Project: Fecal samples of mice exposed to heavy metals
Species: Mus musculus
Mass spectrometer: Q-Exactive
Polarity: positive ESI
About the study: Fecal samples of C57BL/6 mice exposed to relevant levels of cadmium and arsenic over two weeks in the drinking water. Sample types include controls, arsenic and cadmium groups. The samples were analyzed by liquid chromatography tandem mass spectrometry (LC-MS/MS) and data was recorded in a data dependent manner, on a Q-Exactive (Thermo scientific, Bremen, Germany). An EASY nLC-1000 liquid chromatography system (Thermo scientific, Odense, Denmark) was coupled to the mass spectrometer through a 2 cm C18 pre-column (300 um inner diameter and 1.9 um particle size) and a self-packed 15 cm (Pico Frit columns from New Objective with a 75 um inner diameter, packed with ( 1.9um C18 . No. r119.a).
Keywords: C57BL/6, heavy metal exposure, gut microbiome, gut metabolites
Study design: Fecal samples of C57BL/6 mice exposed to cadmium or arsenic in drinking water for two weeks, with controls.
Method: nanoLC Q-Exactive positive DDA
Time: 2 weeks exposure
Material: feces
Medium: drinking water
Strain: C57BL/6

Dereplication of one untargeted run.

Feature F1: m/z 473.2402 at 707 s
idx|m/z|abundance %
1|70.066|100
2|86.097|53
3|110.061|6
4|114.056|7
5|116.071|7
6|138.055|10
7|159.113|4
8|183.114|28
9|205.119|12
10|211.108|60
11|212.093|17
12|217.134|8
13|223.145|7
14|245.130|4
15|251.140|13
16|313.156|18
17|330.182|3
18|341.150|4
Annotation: C24H33N4O6+; most likely C24H32N4O6 as [M+H]+. No structure assigned. (p = 0.90).
Peak assignments: 70.066 = C4H8N+; 86.097 = C5H12N+; 110.061 = C6H8NO+; 114.056 = C5H8NO2+; 116.071 = C5H10NO2+; 138.055 = C7H8NO2+; 159.113 = C7H15N2O2+; 183.114 = C9H15N2O2+; 205.119 = C8H17N2O4+; 211.108 = C10H15N2O3+; 212.093 = C10H14NO4+; 217.134 = C13H17N2O+; 223.145 = C12H19N2O2+; 251.140 = C13H19N2O3+; 313.156 = C18H21N2O3+; 341.150 = C19H21N2O4+

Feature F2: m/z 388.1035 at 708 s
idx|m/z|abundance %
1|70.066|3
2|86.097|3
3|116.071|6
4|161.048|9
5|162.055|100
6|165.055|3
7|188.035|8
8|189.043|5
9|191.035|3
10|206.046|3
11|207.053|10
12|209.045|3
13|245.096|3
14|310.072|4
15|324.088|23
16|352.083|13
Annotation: Precursor ion composition C19H18NO8+; no structure assigned.
Peak assignments: 116.071 = C5H10NO2+; 162.055 = C9H8NO2+; 188.035 = C10H6NO3+; 207.053 = C10H9NO4+•; 324.088 = C18H14NO5+ (CH2O2 + H2O lost); 352.083 = C19H14NO6+ (2 H2O lost)

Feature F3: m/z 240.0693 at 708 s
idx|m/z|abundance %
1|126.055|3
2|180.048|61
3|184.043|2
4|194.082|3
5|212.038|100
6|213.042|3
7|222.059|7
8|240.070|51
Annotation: Best formula C11H13NO3S as [M+H]+; not identified further.
Peak assignments: 180.048 = C9H10NOS+ (C2H4O2 lost); 212.038 = C9H10NO3S+ (C2H4 lost); 222.059 = C11H12NO2S+ (H2O lost); 240.070 = precursor

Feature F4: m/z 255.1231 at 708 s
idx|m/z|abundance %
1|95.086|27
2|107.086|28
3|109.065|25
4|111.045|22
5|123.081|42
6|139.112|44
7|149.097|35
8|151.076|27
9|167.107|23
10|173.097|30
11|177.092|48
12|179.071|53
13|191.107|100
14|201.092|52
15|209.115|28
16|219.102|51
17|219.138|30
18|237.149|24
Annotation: C13H19O5+; most likely C13H18O5 as [M+H]+. No structure assigned. (p = 0.81).
Peak assignments: 95.086 = C7H11+; 107.086 = C8H11+; 109.065 = C7H9O+; 111.045 = C6H7O2+; 123.081 = C8H11O+; 139.112 = C9H15O+; 149.097 = C10H13O+; 151.076 = C9H11O2+; 167.107 = C10H15O2+ (C3H4O3 lost); 173.097 = C12H13O+ (CH6O4 lost); 177.092 = C11H13O2+ (C2H6O3 lost); 179.071 = C10H11O3+ (C3H8O2 lost); 191.107 = C12H15O2+ (CH2O2 + H2O lost); 201.092 = C13H13O2+ (3 H2O lost); 219.102 = C13H15O3+ (2 H2O lost)

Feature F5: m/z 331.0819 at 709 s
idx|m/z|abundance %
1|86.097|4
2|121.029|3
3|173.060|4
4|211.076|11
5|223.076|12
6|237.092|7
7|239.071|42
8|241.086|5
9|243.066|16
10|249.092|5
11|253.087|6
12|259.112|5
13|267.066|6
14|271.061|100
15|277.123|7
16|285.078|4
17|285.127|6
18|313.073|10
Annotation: Composition C17H15O7+; not identified further. (p = 1.00).
Peak assignments: 211.076 = C14H11O2+; 223.076 = C15H11O2+; 239.071 = C15H11O3+ (C2H4O4 lost); 243.066 = C14H11O4+ (C3H4O3 lost); 253.087 = C16H13O3+ (CH2O4 lost); 267.066 = C16H11O4+ (CH2O2 + H2O lost); 271.061 = C15H11O5+ (C2H4O2 lost); 313.073 = C17H13O6+ (H2O lost)

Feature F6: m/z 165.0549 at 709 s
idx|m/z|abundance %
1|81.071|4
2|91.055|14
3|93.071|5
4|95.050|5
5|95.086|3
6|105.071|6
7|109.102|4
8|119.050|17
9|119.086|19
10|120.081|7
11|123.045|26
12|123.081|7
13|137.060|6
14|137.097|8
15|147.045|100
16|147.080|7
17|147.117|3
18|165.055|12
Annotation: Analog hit: 3,4-dihydroxyphenylglycol | OCC(O)c1ccc(O)c(O)c1 | [M+H-H2O]+ | delta +12.0000 | +C. Ion formula C9H9O3+. The formula is firmer than the structure.
Peak assignments: 81.071 = C6H9+ (C3O3 lost); 91.055 = C7H7+ (C2H2O3 lost); 93.071 = C7H9+ (C2O3 lost); 95.050 = C6H7O+ (C3H2O2 lost); 119.050 = C8H7O+ (CH2O2 lost); 123.045 = C7H7O2+ (C2H2O lost); 137.060 = C8H9O2+ (CO lost); 147.045 = C9H7O2+ (H2O lost); 165.055 = precursor

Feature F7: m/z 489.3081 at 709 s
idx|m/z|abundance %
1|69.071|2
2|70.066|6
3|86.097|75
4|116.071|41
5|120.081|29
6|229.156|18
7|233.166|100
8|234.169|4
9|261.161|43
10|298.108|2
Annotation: Composition C26H41N4O5+; not identified further. Class: Polypeptides. (p = 1.00).
Peak assignments: 70.066 = C4H8N+; 86.097 = C5H12N+; 116.071 = C5H10NO2+; 120.081 = C8H10N+; 229.156 = C11H21N2O3+; 233.166 = C14H21N2O+; 261.161 = C15H21N2O2+

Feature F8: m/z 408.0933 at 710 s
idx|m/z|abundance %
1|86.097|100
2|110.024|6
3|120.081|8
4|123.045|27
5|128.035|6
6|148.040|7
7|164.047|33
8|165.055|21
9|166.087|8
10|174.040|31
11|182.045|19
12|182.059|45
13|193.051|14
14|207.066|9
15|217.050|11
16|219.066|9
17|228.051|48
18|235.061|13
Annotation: Formula only (level 4): ion C18H18NO10+; adduct uncertain.
Peak assignments: 123.045 = C7H7O2+; 164.047 = C9H8O3+•; 165.055 = C9H9O3+; 166.087 = C9H12NO2+; 174.040 = C6H8NO5+; 182.045 = C8H8NO4+; 182.059 = C9H10O4+•; 193.051 = C10H9O4+; 207.066 = C11H11O4+; 217.050 = C12H9O4+; 219.066 = C12H11O4+; 228.051 = C9H10NO6+; 235.061 = C12H11O5+

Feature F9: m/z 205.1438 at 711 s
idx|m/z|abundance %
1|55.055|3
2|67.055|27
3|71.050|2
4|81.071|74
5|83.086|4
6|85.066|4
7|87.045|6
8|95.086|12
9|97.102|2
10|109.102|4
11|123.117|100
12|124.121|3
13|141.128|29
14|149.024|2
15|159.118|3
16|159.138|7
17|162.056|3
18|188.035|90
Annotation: C10H21O4+; most likely C10H20O4 as [M+H]+. No structure assigned. (p = 0.98).
Chance of each structure for C10H20O4 [M+H]+: 2,10-dihydroxydecanoic acid, O=C(O)C(O)CCCCCCCCO 16%; not listed 84%
Peak assignments: 67.055 = C5H7+; 81.071 = C6H9+; 87.045 = C4H7O2+; 95.086 = C7H11+; 109.102 = C8H13+ (C2H8O4 lost); 123.117 = C9H15+ (CH6O4 lost); 141.128 = C9H17O+ (CH2O2 + H2O lost); 159.138 = C9H19O2+ (CH2O2 lost)

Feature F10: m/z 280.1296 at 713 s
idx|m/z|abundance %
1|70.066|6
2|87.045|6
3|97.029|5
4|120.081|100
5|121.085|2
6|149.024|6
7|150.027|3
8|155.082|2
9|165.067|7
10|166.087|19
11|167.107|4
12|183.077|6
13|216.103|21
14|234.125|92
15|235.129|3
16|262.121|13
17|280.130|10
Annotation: Best ion formula, uncertain: C13H18N3O4+. (p = 0.51).
Chance of each structure for C13H17N3O4 [M+H]+: Cc1nn(C)c(=O)c(C(=O)N2CCCC2C(=O)O)c1C 30%; not listed 70%
Peak assignments: 70.066 = C4H8N+; 87.045 = C4H7O2+; 97.029 = C5H5O2+; 120.081 = C8H10N+; 149.024 = C8H5O3+; 165.067 = C8H9N2O2+; 166.087 = C9H12NO2+; 183.077 = C8H11N2O3+ (C5H7NO lost); 234.125 = C12H16N3O2+ (CH2O2 lost); 262.121 = C13H16N3O3+ (H2O lost); 280.130 = precursor

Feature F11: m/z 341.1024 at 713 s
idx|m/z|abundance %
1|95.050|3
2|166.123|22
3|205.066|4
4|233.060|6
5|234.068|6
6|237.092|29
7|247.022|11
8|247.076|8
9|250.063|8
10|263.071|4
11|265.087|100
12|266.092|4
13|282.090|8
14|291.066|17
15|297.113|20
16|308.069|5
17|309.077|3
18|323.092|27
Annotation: C19H17O6+; most likely C19H16O6 as [M+H]+. No structure assigned. (p = 0.94).
Peak assignments: 233.060 = C16H9O2+; 237.092 = C16H13O2+; 247.076 = C17H11O2+ (C2H6O4 lost); 263.071 = C17H11O3+ (C2H6O3 lost); 265.087 = C17H13O3+ (C2H4O3 lost); 291.066 = C18H11O4+ (CH6O2 lost); 297.113 = C18H17O4+ (CO2 lost); 323.092 = C19H15O5+ (H2O lost)

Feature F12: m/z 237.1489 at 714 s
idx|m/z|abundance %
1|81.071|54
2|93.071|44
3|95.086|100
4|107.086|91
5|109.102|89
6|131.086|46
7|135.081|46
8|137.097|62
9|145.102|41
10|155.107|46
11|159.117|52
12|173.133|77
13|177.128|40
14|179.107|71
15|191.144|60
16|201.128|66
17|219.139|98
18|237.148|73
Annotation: Unknown.

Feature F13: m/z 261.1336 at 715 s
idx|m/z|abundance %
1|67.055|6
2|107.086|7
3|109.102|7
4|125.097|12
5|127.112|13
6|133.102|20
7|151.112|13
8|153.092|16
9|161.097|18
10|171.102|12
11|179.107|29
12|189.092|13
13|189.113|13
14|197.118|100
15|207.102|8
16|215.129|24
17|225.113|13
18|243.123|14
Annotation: C12H21O6+; most likely C12H20O6 as [M+H]+. No structure assigned. (p = 0.93).
Chance of each structure for C12H20O6 [M+H]+: O=C(O)CCCCCCCC(=O)CC(O)C(=O)O (in silico) 7%; 8-[(2S,4S)-2,4-dihydroxy-3-oxooxolan-2-yl]octanoic acid, O=C(O)CCCCCCCC1(O)OCC(O)C1=O 4%; not listed 89%
Peak assignments: 67.055 = C5H7+; 107.086 = C8H11+; 109.102 = C8H13+; 125.097 = C8H13O+; 127.112 = C8H15O+; 133.102 = C10H13+; 151.112 = C10H15O+; 153.092 = C9H13O2+; 161.097 = C11H13O+; 171.102 = C9H15O3+ (C3H6O3 lost); 179.107 = C11H15O2+ (CH6O4 lost); 189.092 = C12H13O2+ (H8O4 lost); 189.113 = C9H17O4+ (C3H4O2 lost); 197.118 = C11H17O3+ (CH2O2 + H2O lost); 207.102 = C12H15O3+ (3 H2O lost); 215.129 = C11H19O4+ (CH2O2 lost); 225.113 = C12H17O4+ (2 H2O lost)

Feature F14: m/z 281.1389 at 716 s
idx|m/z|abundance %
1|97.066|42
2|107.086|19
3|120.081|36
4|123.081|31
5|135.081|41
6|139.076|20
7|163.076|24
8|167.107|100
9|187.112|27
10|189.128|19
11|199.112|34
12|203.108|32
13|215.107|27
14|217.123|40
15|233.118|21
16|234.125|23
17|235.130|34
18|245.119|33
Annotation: Ion C15H21O5+; neutral C15H20O5, RDBE 6; structure open.
Peak assignments: 97.066 = C6H9O+; 107.086 = C8H11+; 123.081 = C8H11O+; 135.081 = C9H11O+; 139.076 = C8H11O2+; 163.076 = C10H11O2+; 167.107 = C10H15O2+; 187.112 = C13H15O+ (C2H6O4 lost); 189.128 = C13H17O+ (C2H4O4 lost); 199.112 = C14H15O+ (CH6O4 lost); 203.108 = C13H15O2+ (C2H6O3 lost); 215.107 = C14H15O2+ (CH6O3 lost); 217.123 = C14H17O2+ (CH2O2 + H2O lost); 233.118 = C14H17O3+ (CH4O2 lost); 245.119 = C15H17O3+ (2 H2O lost)

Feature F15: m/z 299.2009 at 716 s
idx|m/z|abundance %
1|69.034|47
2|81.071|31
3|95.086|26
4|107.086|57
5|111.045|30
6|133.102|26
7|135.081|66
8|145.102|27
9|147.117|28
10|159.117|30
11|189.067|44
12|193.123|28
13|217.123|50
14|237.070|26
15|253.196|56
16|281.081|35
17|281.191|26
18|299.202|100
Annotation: Composition C20H27O2+; not identified further. (p = 1.00).
Peak assignments: 69.034 = C4H5O+; 81.071 = C6H9+; 95.086 = C7H11+; 107.086 = C8H11+; 111.045 = C6H7O2+; 133.102 = C10H13+; 135.081 = C9H11O+; 145.102 = C11H13+; 147.117 = C11H15+; 159.117 = C12H15+; 193.123 = C12H17O2+; 217.123 = C14H17O2+ (C6H10 lost); 253.196 = C19H25+ (CH2O2 lost); 281.191 = C20H25O+ (H2O lost); 299.202 = precursor

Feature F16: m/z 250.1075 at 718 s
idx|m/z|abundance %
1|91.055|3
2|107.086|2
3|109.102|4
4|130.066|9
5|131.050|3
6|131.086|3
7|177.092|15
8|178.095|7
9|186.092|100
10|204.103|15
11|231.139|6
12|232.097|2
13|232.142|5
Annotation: Best ion formula, uncertain: C13H16NO4+. (p = 0.71).
Peak assignments: 130.066 = C9H8N+; 177.092 = C11H13O2+ (C2H3NO2 lost); 186.092 = C12H12NO+ (CH2O2 + H2O lost); 204.103 = C12H14NO2+ (CH2O2 lost)

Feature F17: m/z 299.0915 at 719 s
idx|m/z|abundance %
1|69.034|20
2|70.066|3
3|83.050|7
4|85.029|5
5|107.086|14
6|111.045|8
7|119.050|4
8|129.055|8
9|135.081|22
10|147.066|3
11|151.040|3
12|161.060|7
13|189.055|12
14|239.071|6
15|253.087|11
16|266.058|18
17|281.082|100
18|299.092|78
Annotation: Best ion formula, uncertain: C17H15O5+. (p = 0.81).
Peak assignments: 69.034 = C4H5O+; 83.050 = C5H7O+; 85.029 = C4H5O2+; 111.045 = C6H7O2+; 119.050 = C8H7O+; 129.055 = C6H9O3+; 135.081 = C9H11O+; 161.060 = C10H9O2+; 189.055 = C11H9O3+; 239.071 = C15H11O3+ (C2H4O2 lost); 253.087 = C16H13O3+ (CH2O2 lost); 266.058 = C16H10O4+•; 281.082 = C17H13O4+ (H2O lost); 299.092 = precursor

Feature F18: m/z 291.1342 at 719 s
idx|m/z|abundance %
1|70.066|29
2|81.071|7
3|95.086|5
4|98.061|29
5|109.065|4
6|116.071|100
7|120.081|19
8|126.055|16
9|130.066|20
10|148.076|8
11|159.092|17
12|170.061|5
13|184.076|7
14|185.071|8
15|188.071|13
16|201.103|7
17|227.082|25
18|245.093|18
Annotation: Best ion formula, uncertain: C15H19N2O4+. This ion alone may not settle the call. (p = 0.60).
Peak assignments: 70.066 = C4H8N+; 81.071 = C6H9+; 95.086 = C7H11+; 98.061 = C5H8NO+; 116.071 = C5H10NO2+; 120.081 = C8H10N+; 126.055 = C6H8NO2+; 130.066 = C9H8N+; 148.076 = C9H10NO+; 159.092 = C10H11N2+; 170.061 = C11H8NO+; 184.076 = C12H10NO+; 185.071 = C11H9N2O+; 188.071 = C11H10NO2+; 201.103 = C12H13N2O+ (C3H6O3 lost); 227.082 = C13H11N2O2+ (C2H8O2 lost); 245.093 = C13H13N2O3+ (C2H6O lost)

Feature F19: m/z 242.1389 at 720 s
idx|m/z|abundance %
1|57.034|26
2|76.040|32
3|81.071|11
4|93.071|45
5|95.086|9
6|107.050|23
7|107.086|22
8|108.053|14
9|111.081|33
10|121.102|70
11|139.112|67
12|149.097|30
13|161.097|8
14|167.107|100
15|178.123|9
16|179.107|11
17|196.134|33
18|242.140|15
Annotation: Composition C12H20NO4+; not identified further. Class: Carboxylic acids and derivatives. (p = 1.00).
Peak assignments: 57.034 = C3H5O+; 76.040 = C2H6NO2+; 81.071 = C6H9+; 93.071 = C7H9+; 95.086 = C7H11+; 107.050 = C7H7O+; 107.086 = C8H11+; 111.081 = C7H11O+; 121.102 = C9H13+; 139.112 = C9H15O+; 149.097 = C10H13O+ (C2H7NO3 lost); 161.097 = C11H13O+ (CH7NO3 lost); 167.107 = C10H15O2+ (C2H5NO2 lost); 178.123 = C11H16NO+ (CH2O2 + H2O lost); 179.107 = C11H15O2+ (CH5NO2 lost); 196.134 = C11H18NO2+ (CH2O2 lost); 242.140 = precursor

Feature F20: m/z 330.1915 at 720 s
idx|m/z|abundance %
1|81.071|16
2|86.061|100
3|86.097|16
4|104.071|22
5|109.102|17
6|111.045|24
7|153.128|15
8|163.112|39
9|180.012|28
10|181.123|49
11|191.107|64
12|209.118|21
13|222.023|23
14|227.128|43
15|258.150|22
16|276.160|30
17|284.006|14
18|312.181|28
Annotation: C16H28NO6+; most likely C16H27NO6 as [M+H]+. No structure assigned. Class: Carboxylic acids and derivatives. (p = 0.92).
Peak assignments: 81.071 = C6H9+; 86.061 = C4H8NO+; 86.097 = C5H12N+; 104.071 = C4H10NO2+; 109.102 = C8H13+; 111.045 = C6H7O2+; 153.128 = C10H17O+; 163.112 = C11H15O+; 181.123 = C11H17O2+; 209.118 = C12H17O3+; 227.128 = C12H19O4+; 258.150 = C16H20NO2+ (H8O4 lost); 276.160 = C16H22NO3+ (3 H2O lost); 312.181 = C16H26NO5+ (H2O lost)
